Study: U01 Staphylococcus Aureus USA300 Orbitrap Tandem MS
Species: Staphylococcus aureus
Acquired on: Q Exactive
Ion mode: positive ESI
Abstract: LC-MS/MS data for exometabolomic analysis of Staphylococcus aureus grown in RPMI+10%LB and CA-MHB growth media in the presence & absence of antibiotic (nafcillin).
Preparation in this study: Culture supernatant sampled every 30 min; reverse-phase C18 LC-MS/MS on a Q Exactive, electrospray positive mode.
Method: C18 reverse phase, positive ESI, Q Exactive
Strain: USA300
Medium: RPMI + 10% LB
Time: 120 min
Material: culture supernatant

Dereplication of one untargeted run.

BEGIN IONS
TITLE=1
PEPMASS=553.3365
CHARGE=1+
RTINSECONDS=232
70.0291 2
70.0655 100 C4H8N+
71.0688 4
86.0965 17 C5H12N+
87.0554 25 C3H7N2O+
98.0601 4
125.0713 2
126.0554 3
167.0817 8 C8H11N2O2+
183.1497 15 C10H19N2O+
184.1086 8 C8H14N3O2+
195.0771 8 C9H11N2O3+
211.1446 14 C11H19N2O2+
212.1034 35 C9H14N3O3+
212.1479 2
213.1074 3
229.1548 78 C11H21N2O3+
230.1135 2
230.1585 9
239.1393 3
267.1344 5
307.1764 2
308.1608 3
309.1440 10
325.1872 13 C15H25N4O4+
326.1711 5 C15H24N3O5+
343.1982 6 C15H27N4O5+
440.2500 6 C20H34N5O6+
553.3362 12 precursor
END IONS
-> Likely formula C26H44N6O7 ([M+H]+, ion C26H45N6O7+). (p = 0.99)

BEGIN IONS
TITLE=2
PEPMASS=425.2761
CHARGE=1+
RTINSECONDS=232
55.0547 2
64.9654 2
70.0654 100 C4H8N+
71.0687 4
72.0811 59 C4H10N+
84.0446 4
84.0809 3
86.0965 30 C5H12N+
98.0601 2
106.1247 2
110.0714 10 C5H8N3+
114.0445 2
116.0708 58 C5H10NO2+
120.0811 13 C8H10N+
126.0550 3
128.1072 4
162.0916 11 C10H12NO+
166.0865 5 C9H12NO2+
169.1337 34 C9H17N2O+
175.9307 2
183.1498 46 C10H19N2O+
190.1045 2
197.1291 24 C10H17N2O2+
211.1445 75 C11H19N2O2+
212.1480 4
215.1392 15 C10H19N2O3+
231.1129 3
251.1507 5 C12H19N4O2+
305.1515 4
306.1533 3
310.2125 39 C16H28N3O3+
311.2153 3
312.1913 4 C15H26N3O4+
381.7487 3
425.2765 23 precursor
END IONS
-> Likely formula C21H36N4O5 ([M+H]+, ion C21H37N4O5+). (p = 0.99).
Structure candidates for C21H36N4O5 [M+H]+, most likely first: CC(C)CC(N)C(=O)N1CCCC1C(=O)NC(C(=O)N1CCCC1C(=O)O)C(C)C (in silico) (0.11); CCC(C)C(N)C(=O)N1CCCC1C(=O)NC(C(=O)N1CCCC1C(=O)O)C(C)C (in silico) (0.03); other (0.86)

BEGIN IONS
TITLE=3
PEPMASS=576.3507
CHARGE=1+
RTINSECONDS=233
70.0654 67 C4H8N+
71.0687 2
86.0965 13 C5H12N+
110.0715 99 C5H8N3+
111.0747 5
116.0708 46 C5H10NO2+
117.0741 2
138.0666 14 C6H8N3O+
166.0612 5 C7H8N3O2+
178.1342 30 C10H16N3+
179.1376 2
183.1496 99 C10H19N2O+
184.1530 12
206.1291 9 C11H16N3O+
211.1444 98 C11H19N2O2+
212.1480 11
223.1554 94
224.1590 11
229.1547 10 C11H21N2O3+
234.1239 3
251.1503 100
252.1540 12
326.2075 38 C16H28N3O4+
327.2109 8
461.2872 8 C23H37N6O4+
462.2908 3
576.3507 5 precursor
END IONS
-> Likely formula C28H45N7O6 ([M+H]+, ion C28H46N7O6+). Class: Polypeptides. (p = 1.00).
Structure candidates for C28H45N7O6 [M+H]+, most likely first: CC(C)CC(NC(=O)C1CCCN1C(=O)C(CC(C)C)NC(=O)C(N)Cc1cnc[nH]1)C(=O)N1CCCC1C(=O)O (0.30); CC(C)CC(N)C(=O)NC(Cc1cnc[nH]1)C(=O)N1CCCC1C(=O)NC(CC(C)C)C(=O)N1CCCC1C(=O)O (in silico) (0.04); other (0.66)

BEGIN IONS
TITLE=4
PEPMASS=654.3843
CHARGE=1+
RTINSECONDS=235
61.9961 4
66.0092 4
70.0654 100 C4H8N+
72.0811 6 C4H10N+
80.9696 4
86.0965 46 C5H12N+
98.0602 8 C5H8NO+
108.0652 4 C3H10NO3+
126.0552 8 C6H8NO2+
141.1027 5 C7H13N2O+
183.1497 33 C10H19N2O+
197.1287 6 C10H17N2O2+
198.9178 5
200.1403 9 C9H18N3O2+
211.1444 18 C11H19N2O2+
245.1137 6
363.9689 6
427.2552 72 C20H35N4O6+
428.2581 11
END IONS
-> Likely formula C30H51N7O9 ([M+H]+, ion C30H52N7O9+). Class: Polypeptides. (p = 0.91).
Structure candidates for C30H51N7O9 [M+H]+, most likely first: CCC(C)C(NC(=O)C(N)CC(N)=O)C(=O)N1CCCC1C(=O)N1CCCC1C(=O)NC(CC(C)C)C(=O)NC(C(=O)O)C(C)O (0.52); CC(C)CC(NC(=O)C1CCCN1C(=O)C1CCCN1C(=O)C(CC(C)C)NC(=O)C(N)CC(N)=O)C(=O)NC(C(=O)O)C(C)O (0.06); CCC(C)C(NC(=O)C1CCCN1C(=O)C1CCCN1C(=O)C(NC(=O)C(N)CC(N)=O)C(C)CC)C(=O)NC(C(=O)O)C(C)O (in silico) (0.03); other (0.39)

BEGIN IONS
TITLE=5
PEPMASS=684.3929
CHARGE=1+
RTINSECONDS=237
70.0654 41 C4H8N+
71.0688 2
72.0810 3
86.0965 44 C5H12N+
87.0999 3
133.0611 8 C4H9N2O3+
185.1653 6 C10H21N2O+
197.1289 3
213.0873 9 C9H13N2O4+
215.1391 24 C10H19N2O3+
216.1425 3
230.1136 100 C9H16N3O4+
231.1173 10
243.1340 57 C11H19N2O4+
244.1376 7
329.1820 4
342.2025 2
356.2182 22
357.2217 3
427.2914 4
455.2865 4
END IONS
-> Likely formula C31H53N7O10 ([M+H]+, ion C31H54N7O10+). Class: Carboxylic acids and derivatives. (p = 0.98)

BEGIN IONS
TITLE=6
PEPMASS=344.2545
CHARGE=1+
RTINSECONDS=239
69.0703 3
70.0654 44 C4H8N+
72.0811 29 C4H10N+
86.0965 100 C5H12N+
87.0999 3
110.0715 7 C5H8N3+
116.0709 50 C5H10NO2+
185.1654 65 C10H21N2O+
186.1689 7
192.0766 3
199.1817 3
209.1039 9
213.1602 33 C11H21N2O2+
231.1705 8 C11H23N2O3+
322.1878 8
END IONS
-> Likely formula C17H33N3O4 ([M+H]+, ion C17H34N3O4+). (p = 1.00)

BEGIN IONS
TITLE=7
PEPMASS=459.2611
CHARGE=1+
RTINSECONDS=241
70.0654 100 C4H8N+
71.0687 4
72.0810 16 C4H10N+
86.0966 6 C5H12N+
98.0602 7 C5H8NO+
126.0553 7 C6H8NO2+
169.1337 40 C9H17N2O+
170.1371 4
197.1291 32 C10H17N2O2+
198.1329 3
229.1545 6 C11H21N2O3+
263.1390 32 C14H19N2O3+
264.1426 4
360.1921 26 C19H26N3O4+ (C5H9NO lost)
361.1952 5
459.2594 5 precursor
END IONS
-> Likely formula C24H34N4O5 ([M+H]+, ion C24H35N4O5+). Class: Polypeptides. (p = 0.99).
Structure candidates for C24H34N4O5 [M+H]+, most likely first: CC(C)C(N)C(=O)N1CCCC1C(=O)N1CCCC1C(=O)NC(Cc1ccccc1)C(=O)O (in silico) (0.22); other (0.78)

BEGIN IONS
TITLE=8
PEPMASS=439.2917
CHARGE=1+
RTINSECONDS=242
70.0654 100 C4H8N+
71.0687 3
86.0965 23 C5H12N+
98.0601 10 C5H8NO+
126.0553 10 C6H8NO2+
183.1497 33 C10H19N2O+
184.1531 4
195.1134 2
211.1445 33 C11H19N2O2+
212.1480 4
229.1548 44 C11H21N2O3+
230.1585 5
326.2076 41 C16H28N3O4+
327.2110 9
439.2919 8 precursor
END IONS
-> Likely formula C22H38N4O5 ([M+H]+, ion C22H39N4O5+). Class: Polypeptides. (p = 1.00).
Structure candidates for C22H38N4O5 [M+H]+, most likely first: CC(C)CC(N)C(=O)N1CCCC1C(=O)N1CCCC1C(=O)NC(CC(C)C)C(=O)O (0.04); CCC(C)C(NC(=O)C1CCCN1C(=O)C1CCCN1C(=O)C(N)CC(C)C)C(=O)O (in silico) (0.04); CCC(C)C(N)C(=O)N1CCCC1C(=O)N1CCCC1C(=O)NC(C(=O)O)C(C)CC (in silico) (0.03); CCC(C)C(N)C(=O)N1CCCC1C(=O)N1CCCC1C(=O)NC(CC(C)C)C(=O)O (in silico) (0.03); other (0.86)

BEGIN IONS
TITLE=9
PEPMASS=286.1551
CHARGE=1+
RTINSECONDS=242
70.0654 36 C4H8N+
98.0601 3
120.0811 29 C8H10N+
121.0844 2
154.0739 6
172.1122 3
217.1337 9 C13H17N2O+ (C3H3NO lost)
245.1286 100 C14H17N2O2+ (C2H3N lost)
246.1320 15
END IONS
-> Best ion formula, uncertain: C16H20N3O2+. (p = 0.79)

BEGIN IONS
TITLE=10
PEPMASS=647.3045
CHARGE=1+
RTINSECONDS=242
70.0654 62 C4H8N+
86.0965 7 C5H12N+
136.0762 94 C8H10NO+
137.0795 8
203.1033 100
204.1065 9
211.1083 14 C10H15N2O3+
282.1444 3
380.1454 2
519.3632 2
609.5458 3
END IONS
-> Ion formula C30H43N6O10+; adduct and structure open. Class: Polypeptides. (p = 0.99)

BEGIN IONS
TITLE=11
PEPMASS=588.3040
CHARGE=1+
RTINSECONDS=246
55.9574 5
58.0632 5
70.0654 100 C4H8N+
70.9098 5
80.0117 5
84.0443 8 C4H6NO+
84.0810 7 C5H10N+
86.0965 24 C5H12N+
110.0713 6 C5H8N3+
116.0706 10 C5H10NO2+
120.0810 12 C8H10N+
169.1338 29 C9H17N2O+
183.1497 6 C10H19N2O+
197.1287 11 C10H17N2O2+
211.1448 7 C11H19N2O2+
225.8838 6
253.2078 7
263.1390 22 C14H19N2O3+
284.2076 5 C13H26N5O2+
292.3190 6
326.1704 12 C15H24N3O5+
466.2346 8 C26H32N3O5+
END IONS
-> Likely formula C29H41N5O8 ([M+H]+, ion C29H42N5O8+). (p = 0.90).
Structure candidates for C29H41N5O8 [M+H]+, most likely first: CC(C)C(NC(=O)C1CCCN1)C(=O)NC(CCC(=O)O)C(=O)N1CCCC1C(=O)NC(Cc1ccccc1)C(=O)O (0.48); other (0.52)

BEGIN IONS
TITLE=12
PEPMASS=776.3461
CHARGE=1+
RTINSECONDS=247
70.0654 76 C4H8N+
71.0688 4
86.0965 9 C5H12N+
88.0394 10 C3H6NO2+
136.0762 41 C8H10NO+
159.0763 3
185.0925 2
197.1293 21 C10H17N2O2+
203.1033 100
204.1066 8
225.1232 15 C11H17N2O3+
230.1135 17 C9H16N3O4+
312.1552 2
340.1504 33 C15H22N3O6+
341.1542 4
366.1661 5
383.1933 10
384.1957 2
411.1877 28
412.1908 5
END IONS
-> Likely formula C35H49N7O13 ([M+H]+, ion C35H50N7O13+). Class: Polypeptides. (p = 0.92).
Structure candidates for C35H49N7O13 [M+H]+, most likely first: CC(C)CC(NC(=O)C1CCC(=O)N1)C(=O)NC(CC(=O)O)C(=O)NC(C)C(=O)NC(Cc1ccc(O)cc1)C(=O)N1CCCC1C(=O)NC(CO)C(=O)O (in silico) (0.13); CCC(C)C(NC(=O)C1CCC(=O)N1)C(=O)NC(CC(=O)O)C(=O)NC(C)C(=O)NC(Cc1ccc(O)cc1)C(=O)N1CCCC1C(=O)NC(CO)C(=O)O (in silico) (0.05); other (0.82)

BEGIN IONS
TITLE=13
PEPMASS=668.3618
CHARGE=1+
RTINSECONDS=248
70.0654 86 C4H8N+
71.0687 3
86.0965 3
125.0713 3
167.0816 13 C8H11N2O2+
183.1496 4
184.1085 14 C8H14N3O2+
195.0770 8 C9H11N2O3+
201.1240 9 C9H17N2O3+
212.1033 66 C9H14N3O3+
213.1067 5
229.1548 100 C11H21N2O3+
230.1582 11
264.1341 2
309.1429 3
326.1712 2
440.2504 25
441.2537 6
END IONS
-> Likely formula C30H49N7O10 ([M+H]+, ion C30H50N7O10+). (p = 1.00)

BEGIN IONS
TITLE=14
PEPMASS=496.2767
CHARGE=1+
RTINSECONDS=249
70.0655 100 C4H8N+
71.0688 4
72.0811 3
86.0965 3
183.0770 6 C8H11N2O3+
183.1498 38 C10H19N2O+
184.1531 4
211.1447 4
238.1186 3
266.1136 26 C12H16N3O4+
267.1175 3
351.2030 45 C17H27N4O4+
352.2061 9
379.1977 9 C18H27N4O5+
END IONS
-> Likely formula C23H37N5O7 ([M+H]+, ion C23H38N5O7+). (p = 0.94).
Structure candidates for C23H37N5O7 [M+H]+, most likely first: CCC(C)C(NC(=O)C1CCCN1C(=O)CNC(=O)C1CCC(=O)N1)C(=O)NC(C(=O)O)C(C)C (in silico) (0.08); CC(C)CC(NC(=O)C1CCCN1C(=O)CNC(=O)C1CCC(=O)N1)C(=O)NC(C(=O)O)C(C)C (in silico) (0.06); other (0.86)

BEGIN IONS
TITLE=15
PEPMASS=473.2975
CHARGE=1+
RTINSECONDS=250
70.0654 12 C4H8N+
72.0810 5 C4H10N+
86.0965 100 C5H12N+
87.0998 5
102.0551 6 C4H8NO2+
116.0709 4 C5H10NO2+
118.0864 4
197.1289 4 C10H17N2O2+
215.1390 32 C10H19N2O3+
229.1547 4
231.1704 28 C11H23N2O3+
232.1732 4
243.1339 48 C11H19N2O4+
244.1373 5
356.2180 6 C17H30N3O5+
END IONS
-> Likely formula C22H40N4O7 ([M+H]+, ion C22H41N4O7+). (p = 0.97)

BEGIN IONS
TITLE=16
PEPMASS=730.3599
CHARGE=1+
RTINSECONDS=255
70.0654 100 C4H8N+
71.0688 4
84.0809 14 C5H10N+
101.1075 4
129.1026 17 C6H13N2O+
130.0867 6 C6H12NO2+
147.1131 14 C6H15N2O2+
167.0817 5 C8H11N2O2+
209.1289 2
217.1337 20 C13H17N2O+
218.1371 2
226.1551 11 C11H20N3O2+
244.1657 29 C11H22N3O3+
245.1693 3
340.1326 4
END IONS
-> Ion formula C35H52N7O8S+; adduct and structure open. Class: Carboxylic acids and derivatives. (p = 0.99)

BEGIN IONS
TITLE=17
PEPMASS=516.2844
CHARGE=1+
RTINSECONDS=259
50.0464 3
70.0655 82 C4H8N+
71.0689 4
72.0811 7 C4H10N+
86.0967 13 C5H12N+
116.0708 5 C5H10NO2+
120.0811 12 C8H10N+
127.0871 29 C6H11N2O+
155.0818 38 C7H11N2O2+
169.1336 4 C9H17N2O+
173.8292 3
207.9142 4
215.1392 100 C10H19N2O3+
216.1428 13
284.1397 4
415.9691 4
452.4522 3
463.9517 4
516.2848 4 precursor
END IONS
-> Likely formula C26H37N5O6 ([M+H]+, ion C26H38N5O6+). Class: Polypeptides. (p = 0.98).
Structure candidates for C26H37N5O6 [M+H]+, most likely first: CC(C)C(NC(=O)C1CCCN1C(=O)C(Cc1ccccc1)NC(=O)C1CCCN1C(=O)CN)C(=O)O (in silico) (0.20); other (0.80)

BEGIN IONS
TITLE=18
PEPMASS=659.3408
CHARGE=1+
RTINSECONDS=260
70.0655 100 C4H8N+
71.0688 5
72.0810 5 C4H10N+
86.0966 3
120.0811 33 C8H10N+
141.1027 38 C7H13N2O+
169.0974 37 C8H13N2O2+
170.1006 2
183.1131 3
183.1497 2
199.1082 25 C9H15N2O3+
217.1338 12 C13H17N2O+
227.1026 31 C10H15N2O4+
229.1184 11 C10H17N2O4+
229.1550 3
245.1128 8 C10H17N2O5+
245.1284 2
298.1551 2
316.1651 3
344.1815 35 C15H26N3O6+
345.1849 7
659.3375 2 precursor
END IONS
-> Ion formula C32H47N6O9+; adduct and structure open. Class: Carboxylic acids and derivatives. (p = 1.00)
